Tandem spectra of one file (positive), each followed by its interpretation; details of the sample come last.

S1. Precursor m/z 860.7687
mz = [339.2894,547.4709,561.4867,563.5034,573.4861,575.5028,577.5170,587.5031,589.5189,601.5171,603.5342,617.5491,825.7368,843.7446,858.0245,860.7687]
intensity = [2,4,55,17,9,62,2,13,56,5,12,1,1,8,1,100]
ion = ["","C35H63O4+","C36H65O4+","C36H67O4+","C37H65O4+","C37H67O4+","","C38H67O4+","C38H69O4+","C39H69O4+","C39H71O4+","","","C54H99O6+ loss of NH3","","precursor"]
What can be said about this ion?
triacylglycerol; TG 51:3; C54H98O6; [M+NH4]+. Sum composition; the individual chains are not resolved. Elutes at 618 s.

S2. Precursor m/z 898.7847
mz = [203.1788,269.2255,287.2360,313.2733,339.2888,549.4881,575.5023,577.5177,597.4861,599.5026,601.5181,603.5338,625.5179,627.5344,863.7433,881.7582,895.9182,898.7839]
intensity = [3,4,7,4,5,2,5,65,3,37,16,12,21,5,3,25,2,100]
ion = ["C15H23+","C20H29+","C20H31O+","C19H37O3+","C21H39O3+","","C37H67O4+","C37H69O4+","C39H65O4+","C39H67O4+","C39H69O4+","C39H71O4+","C41H69O4+","C41H71O4+","C57H99O5+ loss of H2O + NH3","C57H101O6+ loss of NH3","","precursor"]
Identity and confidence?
[M+NH4]+ of TG 54:5, C57H100O6 (rule-based lipid annotation). Elutes at 618 s.

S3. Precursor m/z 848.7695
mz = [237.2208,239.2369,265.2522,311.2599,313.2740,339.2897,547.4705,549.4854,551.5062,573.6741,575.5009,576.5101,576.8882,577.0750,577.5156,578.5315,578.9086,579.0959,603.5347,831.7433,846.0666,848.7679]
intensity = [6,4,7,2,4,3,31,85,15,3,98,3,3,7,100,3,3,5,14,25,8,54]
ion = ["C16H29O+","C16H31O+","C18H33O+","","C19H37O3+","","C35H63O4+","C35H65O4+","C35H67O4+","","C37H67O4+","","","","C37H69O4+","","","","C39H71O4+","C53H99O6+ loss of NH3","","precursor"]
What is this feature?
Level 3: TG 50:2 | C53H98O6 | [M+NH4]+. Elutes at 620 s.

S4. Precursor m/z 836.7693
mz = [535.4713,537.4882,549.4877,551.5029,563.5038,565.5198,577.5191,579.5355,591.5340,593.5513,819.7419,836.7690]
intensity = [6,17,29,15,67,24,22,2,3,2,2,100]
ion = ["C34H63O4+","C34H65O4+","C35H65O4+","C35H67O4+","C36H67O4+","C36H69O4+","C37H69O4+","","","","","precursor"]
Annotation?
Level 3: TG 49:1 | C52H98O6 | [M+NH4]+. Elutes at 630 s.

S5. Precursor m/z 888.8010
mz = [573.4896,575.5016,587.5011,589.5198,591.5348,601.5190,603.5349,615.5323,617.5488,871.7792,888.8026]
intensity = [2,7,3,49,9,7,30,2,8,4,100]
ion = ["","C37H67O4+","C38H67O4+","C38H69O4+","C38H71O4+","C39H69O4+","C39H71O4+","","C40H73O4+","C56H103O6+ loss of NH3","precursor"]
What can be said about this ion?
triacylglycerol; TG 53:3; C56H102O6; [M+NH4]+. Elutes at 633 s.

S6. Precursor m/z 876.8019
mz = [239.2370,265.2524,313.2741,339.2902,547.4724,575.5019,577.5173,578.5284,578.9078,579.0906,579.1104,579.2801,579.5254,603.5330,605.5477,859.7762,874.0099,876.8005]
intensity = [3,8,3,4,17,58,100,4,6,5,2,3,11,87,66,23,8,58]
ion = ["","C18H33O+","","C21H39O3+","C35H63O4+","C37H67O4+","C37H69O4+","","","","","","","C39H71O4+","C39H73O4+","C55H103O6+ loss of NH3","","precursor"]
Annotation?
triacylglycerol; TG 52:2; C55H102O6; [M+NH4]+. Elutes at 635 s.

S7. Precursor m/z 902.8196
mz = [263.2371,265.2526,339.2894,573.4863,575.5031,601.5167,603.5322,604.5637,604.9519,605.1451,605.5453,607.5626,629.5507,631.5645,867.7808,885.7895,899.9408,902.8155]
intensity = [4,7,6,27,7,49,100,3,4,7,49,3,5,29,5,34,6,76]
ion = ["C18H31O+","C18H33O+","C21H39O3+","C37H65O4+","C37H67O4+","C39H69O4+","C39H71O4+","","","","","","C41H73O4+","C41H75O4+","C57H103O5+ loss of H2O + NH3","C57H105O6+ loss of NH3","","precursor"]
Identity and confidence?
triacylglycerol; TG 54:3; C57H104O6; [M+NH4]+. Elutes at 640 s.

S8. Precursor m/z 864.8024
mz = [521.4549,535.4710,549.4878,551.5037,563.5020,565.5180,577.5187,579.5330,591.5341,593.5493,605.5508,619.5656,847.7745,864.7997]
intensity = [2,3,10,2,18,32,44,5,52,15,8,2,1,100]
ion = ["","C34H63O4+","C35H65O4+","C35H67O4+","C36H67O4+","C36H69O4+","C37H69O4+","C37H71O4+","C38H71O4+","C38H73O4+","C39H73O4+","","","precursor"]
What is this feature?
Lipid: TG 51:1 (C54H102O6, [M+NH4]+). Only the total of carbons and double bonds is known. Elutes at 643 s.

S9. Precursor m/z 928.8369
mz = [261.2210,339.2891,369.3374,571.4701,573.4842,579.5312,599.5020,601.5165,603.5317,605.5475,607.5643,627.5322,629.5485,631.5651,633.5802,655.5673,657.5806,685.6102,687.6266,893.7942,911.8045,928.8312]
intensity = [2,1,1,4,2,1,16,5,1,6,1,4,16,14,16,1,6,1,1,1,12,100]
ion = ["C18H29O+","C21H39O3+","C23H45O3+","C37H63O4+","C37H65O4+","C37H71O4+","C39H67O4+","C39H69O4+","C39H71O4+","C39H73O4+","C39H75O4+","C41H71O4+","C41H73O4+","C41H75O4+","C41H77O4+","C43H75O4+","C43H77O4+","C45H81O4+","C45H83O4+","C59H105O5+ loss of H2O + NH3","C59H107O6+ loss of NH3","precursor"]
Annotation?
triacylglycerol; TG 56:4; C59H106O6; [M+NH4]+. Elutes at 644 s.

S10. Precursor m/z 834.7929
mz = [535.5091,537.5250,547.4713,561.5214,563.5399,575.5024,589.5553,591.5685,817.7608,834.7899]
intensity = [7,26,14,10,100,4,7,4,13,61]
ion = ["C35H67O3+","C35H69O3+","","C37H69O3+","C37H71O3+","","C39H73O3+","C39H75O3+","C53H101O5+ loss of NH3","precursor"]
What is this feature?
Ion formula probably C53H104NO5+. Elutes at 646 s.

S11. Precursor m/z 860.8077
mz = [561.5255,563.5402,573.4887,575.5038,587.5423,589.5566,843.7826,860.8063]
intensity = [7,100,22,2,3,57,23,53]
ion = ["C37H69O3+","C37H71O3+","","","","C39H73O3+","C55H103O5+ loss of NH3","precursor"]
Annotation?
Ion C55H106NO5+, likely [M+NH4]+ of C55H102O5; structure open. Likely class: Glycerolipids. Elutes at 646 s.

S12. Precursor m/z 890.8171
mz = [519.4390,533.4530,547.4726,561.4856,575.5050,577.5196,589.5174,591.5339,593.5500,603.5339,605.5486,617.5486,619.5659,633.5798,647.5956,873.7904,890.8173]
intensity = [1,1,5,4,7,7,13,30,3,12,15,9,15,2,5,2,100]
ion = ["C33H59O4+","","C35H63O4+","C36H65O4+","C37H67O4+","C37H69O4+","C38H69O4+","C38H71O4+","C38H73O4+","C39H71O4+","C39H73O4+","C40H73O4+","C40H75O4+","C41H77O4+","C42H79O4+","C56H105O6+ loss of NH3","precursor"]
Annotation?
triacylglycerol; TG 53:2; C56H104O6; [M+NH4]+. Elutes at 646 s.

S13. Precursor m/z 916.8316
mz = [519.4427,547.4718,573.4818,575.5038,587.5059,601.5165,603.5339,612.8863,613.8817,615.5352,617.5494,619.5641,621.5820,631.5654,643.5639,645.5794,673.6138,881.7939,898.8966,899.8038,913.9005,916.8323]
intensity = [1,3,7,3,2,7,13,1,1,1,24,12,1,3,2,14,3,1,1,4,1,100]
ion = ["C33H59O4+","C35H63O4+","","C37H67O4+","C38H67O4+","C39H69O4+","C39H71O4+","","","C40H71O4+","C40H73O4+","C40H75O4+","","C41H75O4+","C42H75O4+","C42H77O4+","C44H81O4+","","","C58H107O6+ loss of NH3","","precursor"]
Best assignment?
Level 3: TG 55:3 | C58H106O6 | [M+NH4]+. Elutes at 647 s.

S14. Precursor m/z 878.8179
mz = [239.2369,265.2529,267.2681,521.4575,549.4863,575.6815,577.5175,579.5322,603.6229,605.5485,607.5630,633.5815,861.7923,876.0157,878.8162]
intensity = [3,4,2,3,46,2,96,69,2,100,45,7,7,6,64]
ion = ["","","","","C35H65O4+","","C37H69O4+","C37H71O4+","","C39H73O4+","C39H75O4+","C41H77O4+","C55H105O6+ loss of NH3","","precursor"]
Which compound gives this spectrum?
[M+NH4]+ of TG 52:1, C55H104O6 (rule-based lipid annotation). Elutes at 649 s.

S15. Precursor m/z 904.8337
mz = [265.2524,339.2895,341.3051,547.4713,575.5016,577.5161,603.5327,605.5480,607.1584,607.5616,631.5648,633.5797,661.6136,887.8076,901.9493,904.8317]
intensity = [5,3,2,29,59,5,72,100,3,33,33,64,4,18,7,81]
ion = ["C18H33O+","","","C35H63O4+","C37H67O4+","C37H69O4+","C39H71O4+","C39H73O4+","","","C41H75O4+","C41H77O4+","C43H81O4+","C57H107O6+ loss of NH3","","precursor"]
Best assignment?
triacylglycerol; TG 54:2; C57H106O6; [M+NH4]+. Sum composition; the individual chains are not resolved. Elutes at 651 s.

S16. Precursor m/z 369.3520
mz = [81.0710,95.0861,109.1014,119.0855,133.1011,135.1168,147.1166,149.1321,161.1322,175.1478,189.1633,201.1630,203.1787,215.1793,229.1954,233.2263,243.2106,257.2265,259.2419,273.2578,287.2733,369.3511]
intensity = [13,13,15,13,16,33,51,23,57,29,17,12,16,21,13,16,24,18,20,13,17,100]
ion = ["","C7H11+","C8H13+","C9H11+","C10H13+","C10H15+","C11H15+","C11H17+","C12H17+","C13H19+","C14H21+","C15H21+","C15H23+","C16H23+","C17H25+","C17H29+","C18H27+","C19H29+","C19H31+","C20H33+ loss of C7H12","C21H35+ loss of C6H10","precursor"]
Which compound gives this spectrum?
Ion formula C27H45+; adduct and structure open. Likely class: Steroids and steroid derivatives. Elutes at 655 s.

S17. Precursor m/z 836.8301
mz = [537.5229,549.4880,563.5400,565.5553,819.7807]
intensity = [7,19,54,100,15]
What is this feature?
Unknown. Elutes at 655 s.

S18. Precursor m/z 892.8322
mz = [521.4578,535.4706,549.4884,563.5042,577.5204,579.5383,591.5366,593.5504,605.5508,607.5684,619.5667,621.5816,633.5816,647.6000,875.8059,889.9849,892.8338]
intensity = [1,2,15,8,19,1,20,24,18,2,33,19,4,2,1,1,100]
ion = ["C33H61O4+","C34H63O4+","C35H65O4+","C36H67O4+","C37H69O4+","","C38H71O4+","C38H73O4+","C39H73O4+","C39H75O4+","C40H75O4+","C40H77O4+","C41H77O4+","C42H79O4+","","","precursor"]
What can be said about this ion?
Level 3: TG 53:1 | C56H106O6 | [M+NH4]+. Only the total of carbons and double bonds is known. Elutes at 656 s.

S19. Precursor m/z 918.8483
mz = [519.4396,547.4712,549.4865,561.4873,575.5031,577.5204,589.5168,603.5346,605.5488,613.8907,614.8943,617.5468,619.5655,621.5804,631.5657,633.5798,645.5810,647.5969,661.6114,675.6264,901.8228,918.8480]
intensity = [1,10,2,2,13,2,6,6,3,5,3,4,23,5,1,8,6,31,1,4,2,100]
ion = ["","C35H63O4+","C35H65O4+","C36H65O4+","C37H67O4+","C37H69O4+","C38H69O4+","C39H71O4+","C39H73O4+","","","C40H73O4+","C40H75O4+","C40H77O4+","","C41H77O4+","C42H77O4+","C42H79O4+","","C44H83O4+","C58H109O6+ loss of NH3","precursor"]
What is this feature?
Lipid: TG 55:2 (C58H108O6, [M+NH4]+). Elutes at 659 s.

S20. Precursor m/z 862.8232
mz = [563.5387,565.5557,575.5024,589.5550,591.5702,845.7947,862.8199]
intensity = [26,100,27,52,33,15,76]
ion = ["C37H71O3+","C37H73O3+","","C39H73O3+","C39H75O3+","C55H105O5+ loss of NH3","precursor"]
Which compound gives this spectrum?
Ion formula probably C55H108NO5+. Elutes at 660 s.

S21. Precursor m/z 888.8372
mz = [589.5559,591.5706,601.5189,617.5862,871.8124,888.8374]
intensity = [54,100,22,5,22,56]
ion = ["C39H73O3+","C39H75O3+","","C41H77O3+","C57H107O5+ loss of NH3","precursor"]
What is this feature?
Ion formula probably C57H110NO5+. Elutes at 661 s.

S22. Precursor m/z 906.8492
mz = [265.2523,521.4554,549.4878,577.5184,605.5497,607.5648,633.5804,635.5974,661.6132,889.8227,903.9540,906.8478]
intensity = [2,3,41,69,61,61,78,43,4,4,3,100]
ion = ["","","C35H65O4+","C37H69O4+","C39H73O4+","C39H75O4+","C41H77O4+","C41H79O4+","C43H81O4+","C57H109O6+ loss of NH3","","precursor"]
Annotation?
triacylglycerol; TG 54:1; C57H108O6; [M+NH4]+. Elutes at 663 s.

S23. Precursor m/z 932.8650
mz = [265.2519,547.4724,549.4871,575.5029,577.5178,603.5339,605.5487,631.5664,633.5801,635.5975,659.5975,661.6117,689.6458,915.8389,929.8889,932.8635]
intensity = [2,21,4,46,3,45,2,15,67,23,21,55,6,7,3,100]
ion = ["","C35H63O4+","C35H65O4+","C37H67O4+","C37H69O4+","C39H71O4+","","C41H75O4+","C41H77O4+","C41H79O4+","C43H79O4+","C43H81O4+","C45H85O4+","C59H111O6+ loss of NH3","","precursor"]
What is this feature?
Lipid: TG 56:2 (C59H110O6, [M+NH4]+). Elutes at 666 s.

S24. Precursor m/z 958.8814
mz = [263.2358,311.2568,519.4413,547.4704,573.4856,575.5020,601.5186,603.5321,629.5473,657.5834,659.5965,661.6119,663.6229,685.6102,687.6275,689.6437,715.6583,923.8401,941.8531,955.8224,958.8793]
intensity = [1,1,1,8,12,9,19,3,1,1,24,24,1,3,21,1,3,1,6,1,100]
ion = ["","","","C35H63O4+","C37H65O4+","C37H67O4+","C39H69O4+","C39H71O4+","","C43H77O4+","C43H79O4+","C43H81O4+","","C45H81O4+","C45H83O4+","","C47H87O4+","","C61H113O6+ loss of NH3","","precursor"]
Which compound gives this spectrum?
Lipid: TG 58:3 (C61H112O6, [M+NH4]+). Elutes at 668 s.

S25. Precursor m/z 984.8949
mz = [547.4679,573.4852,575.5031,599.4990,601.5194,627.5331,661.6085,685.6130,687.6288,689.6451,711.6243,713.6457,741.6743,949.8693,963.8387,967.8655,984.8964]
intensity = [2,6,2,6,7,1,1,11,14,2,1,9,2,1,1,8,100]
ion = ["","C37H65O4+","C37H67O4+","","C39H69O4+","C41H71O4+","C43H81O4+","C45H81O4+","C45H83O4+","C45H85O4+","C47H83O4+","C47H85O4+","C49H89O4+","","","C63H115O6+ loss of NH3","precursor"]
Identity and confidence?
Lipid: TG 60:4 (C63H114O6, [M+NH4]+). Sum composition; the individual chains are not resolved. Elutes at 668 s.

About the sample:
Run type: pooled QC
Method: QTOF positive mode
Data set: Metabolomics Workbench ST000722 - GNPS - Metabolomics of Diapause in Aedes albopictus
Tags: Metabolomics Workbench, ST000722, MS analysis
